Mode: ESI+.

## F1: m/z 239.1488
strong (>30%): 89.0602 [C4H9O2+] 133.0860 [C6H13O3+]
medium (5-30%): 93.0704 [C7H9+] 95.0494 [C6H7O+] 105.0702 [C8H9+] 107.0857 [C8H11+] 109.0650 [C7H9O+] 119.0858 [C9H11+] 121.0655 [C8H9O+] 123.0804 [C8H11O+] 133.0649 133.1009 135.0803 [C9H11O+] 147.0806 151.0755 [C9H11O2+ loss of CH12O4] 161.0958 165.0907 175.0750 175.1113 179.0688 179.1060 193.0850 194.1175 203.1060 221.0814 221.1178 221.1355 222.1127
What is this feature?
Ion formula C10H23O6+; adduct and structure open. RT = 3.3 min.
Possible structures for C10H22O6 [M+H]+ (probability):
  pentaethylene glycol, OCCOCCOCCOCCOCCO 0.43
  none of these 0.57

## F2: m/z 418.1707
strong (>30%): 273.1124 [C16H17O4+] 291.1232 [C16H19O5+] 301.1072 [C17H17O5+] 319.1178 [C17H19O6+ loss of CH9NO4] 337.1282 [C17H21O7+ loss of CH7NO3] 347.1127 [C18H19O7+ loss of H9NO3] 365.1232 [C18H21O8+ loss of 2 H2O + NH3] 383.1344 [C18H23O9+ loss of H2O + NH3]
medium (5-30%): 89.0600 [C4H9O2+] 133.0859 [C6H13O3+] 163.0754 [C10H11O2+] 229.1224 [C15H17O2+] 231.1008 249.1121 [C14H17O4+] 257.1174 [C16H17O3+] 259.0970 [C15H15O4+] 275.1280 [C16H19O4+] 277.1070 [C15H17O5+] 301.1436 305.1019 [C16H17O6+] 309.0968 [C15H17O7+] 323.1139 [C16H19O7+ loss of C2H9NO3] 337.0910 347.1496 355.1402 [C17H23O8+ loss of CH5NO2] 365.0851 365.1606 383.0951
Best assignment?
Ion C18H28NO10+, likely [M+NH4]+ of C18H24O10; structure open. RT = 3.4 min

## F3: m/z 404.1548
strong (>30%): 87.0446 [C4H7O2+] 305.1019 [C16H17O6+ loss of CH9NO4] 323.1123 [C16H19O7+ loss of CH7NO3] 333.0962 351.1069 [C17H19O8+ loss of 2 H2O + NH3] 369.1177 [C17H21O9+ loss of H2O + NH3]
medium (5-30%): 89.0602 [C4H9O2+] 113.0599 [C6H9O2+] 131.0704 [C6H11O3+] 215.1066 [C14H15O2+] 217.0859 [C13H13O3+] 231.1009 [C14H15O3+] 233.1167 [C14H17O3+] 235.0961 [C13H15O4+] 245.0802 [C14H13O4+] 259.0960 [C15H15O4+] 263.0916 [C14H15O5+] 277.1071 [C15H17O5+] 287.0917 [C16H15O5+] 287.1278 305.1382 309.0968 [C15H17O7+ loss of C2H9NO3] 323.1490 333.1335 341.1227 [C16H21O8+ loss of CH5NO2] 351.1441 369.1548 387.1231
Identity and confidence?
Ion C17H26NO10+, likely [M+NH4]+ of C17H22O10; structure open. RT = 3.3 min

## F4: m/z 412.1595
strong (>30%): 285.1123 [C17H17O4+] 313.1070 [C18H17O5+ loss of CH9NO4] 331.1182 [C18H19O6+ loss of CH7NO3] 349.1291 [C18H21O7+ loss of CH5NO2] 359.1121 [C19H19O7+ loss of 2 H2O + NH3] 359.1502 377.1238 [C19H21O8+ loss of H2O + NH3] 377.1612 394.1504 [C19H24NO8+ loss of H2O] 395.1320
medium (5-30%): 227.1069 [C15H15O2+] 239.1064 [C16H15O2+] 241.1220 [C16H17O2+] 243.1009 [C15H15O3+] 257.1173 [C16H17O3+] 267.1011 [C17H15O3+] 271.0969 [C16H15O4+] 287.1285 [C17H19O4+] 295.0962 [C18H15O4+] 303.1230 [C17H19O5+] 313.1434 317.1024 [C17H17O6+ loss of C2H9NO3] 331.0812 [C17H15O7+ loss of C2H11NO2] 331.1556 341.1056 341.1390 376.1433 377.0844
What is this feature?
Ion formula C19H26NO9+; adduct and structure open. RT = 3.2 min

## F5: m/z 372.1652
strong (>30%): 89.0602 [C4H9O2+] 103.0394 [C4H7O3+] 133.0860 [C6H13O3+] 273.1122 [C16H17O4+ loss of CH9NO4] 291.0869 [C15H15O6+ loss of C2H11NO2] 291.1230 [C16H19O5+ loss of CH7NO3] 309.0974 [C15H17O7+ loss of C2H9NO] 319.1180 [C17H19O6+ loss of 2 H2O + NH3] 327.2012 337.0916 337.1289 [C17H21O7+ loss of H2O + NH3] 355.1396 [C17H23O8+ loss of NH3]
medium (5-30%): 87.0447 [C4H7O2+] 177.1122 [C8H17O4+] 201.0910 [C13H13O2+] 227.1072 [C15H15O2+] 231.1017 [C14H15O3+] 245.0802 [C14H13O4+] 245.1170 [C15H17O3+] 255.1029 263.0919 [C14H15O5+] 273.0761 [C15H13O5+ loss of C2H13NO3] 301.1071 [C17H17O5+ loss of H9NO3] 309.1351 319.0811 319.1544 354.1183 355.1021
What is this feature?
Ion C17H26NO8+, likely [M+NH4]+ of C17H22O8; structure open. RT = 3.2 min

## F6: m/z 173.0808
strong (>30%): 81.0705 [C6H9+ loss of C2H4O4] 83.0498 [C5H7O+ loss of C3H6O3] 85.0654 [C5H9O+ loss of C3H4O3] 97.0653 [C6H9O+ loss of C2H4O3] 101.0601 [C5H9O2+ loss of C3H4O2] 111.0444 [C6H7O2+ loss of C2H6O2] 113.0601 [C6H9O2+ loss of C2H4O2] 127.0755 [C7H11O2+ loss of CH2O2] 129.0549 [C6H9O3+ loss of C2H4O] 141.0911 155.0703 [C8H11O3+ loss of H2O] 173.0816 [C8H13O4+ (precursor)]
medium (5-30%): 79.0551 [C6H7+ loss of C2H6O4] 95.0496 [C6H7O+ loss of C2H6O3] 95.0860 [C7H11+ loss of CH2O4] 99.0446 [C5H7O2+ loss of C3H6O2] 100.1124 109.0651 [C7H9O+ loss of CH2O2 + H2O] 109.1018 117.0707 122.0195 123.0442 [C7H7O2+ loss of CH6O2] 123.0806 128.1435 132.0041 137.0601 [C8H9O2+ loss of 2 H2O] 145.1012 150.0141
Identity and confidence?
Ion formula C8H13O4+; adduct and structure open. May be an in-source fragment. RT = 3.4 min

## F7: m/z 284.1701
strong (>30%): 89.0602 [C4H9O2+] 133.0859 [C6H13O3+] 239.1487 [C10H23O6+ loss of CH3NO]
medium (5-30%): 117.0548 [C5H9O3+] 151.0964 [C6H15O4+] 177.1121 [C8H17O4+] 267.1441 [C11H23O7+ loss of NH3]
weak (<5%): 87.0446 195.1227 [C8H19O5+ loss of C3H7NO2] 266.1024
Which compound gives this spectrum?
Ion C11H26NO7+, likely [M+NH4]+ of C11H22O7; structure open. RT = 3.3 min.
Possible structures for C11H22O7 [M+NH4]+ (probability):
  O=COCCOCCOCCOCCOCCO (in silico) 0.21
  none of these 0.79

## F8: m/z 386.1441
strong (>30%): 259.0960 [C15H15O4+] 287.0915 [C16H15O5+ loss of CH9NO4] 287.1275 305.1020 [C16H17O6+ loss of CH7NO3] 305.1383 315.1225 323.1129 [C16H19O7+ loss of CH5NO2] 333.0964 [C17H17O7+ loss of 2 H2O + NH3] 333.1336 351.1075 [C17H19O8+ loss of H2O + NH3] 351.1444 369.1179 [C17H21O9+ loss of NH3] 369.1557
medium (5-30%): 173.0962 [C12H13O+] 213.0912 [C14H13O2+] 215.1064 [C14H15O2+] 217.0858 [C13H13O3+] 231.1013 [C14H15O3+] 241.1218 [C16H17O2+] 243.1007 245.0808 [C14H13O4+] 245.1171 [C15H17O3+] 259.1336 [C16H19O3+] 261.1118 [C15H17O4+] 269.1171 277.1071 [C15H17O5+] 315.0864 [C17H15O6+ loss of H9NO3] 368.1338 [C17H22NO8+ loss of H2O]
Which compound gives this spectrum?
Ion formula C17H24NO9+; adduct and structure open. RT = 3.1 min

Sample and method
Source given for the study: environmental samples
MS platform: Q Exactive
Method: C18 reverse phase, Q Exactive
Setting: reef
Extract: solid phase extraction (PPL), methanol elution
Material: seawater dissolved organic matter
Depth (m): 10
Dataset: DOM samples from Aruba 2019
Tags: dissolved organic matter
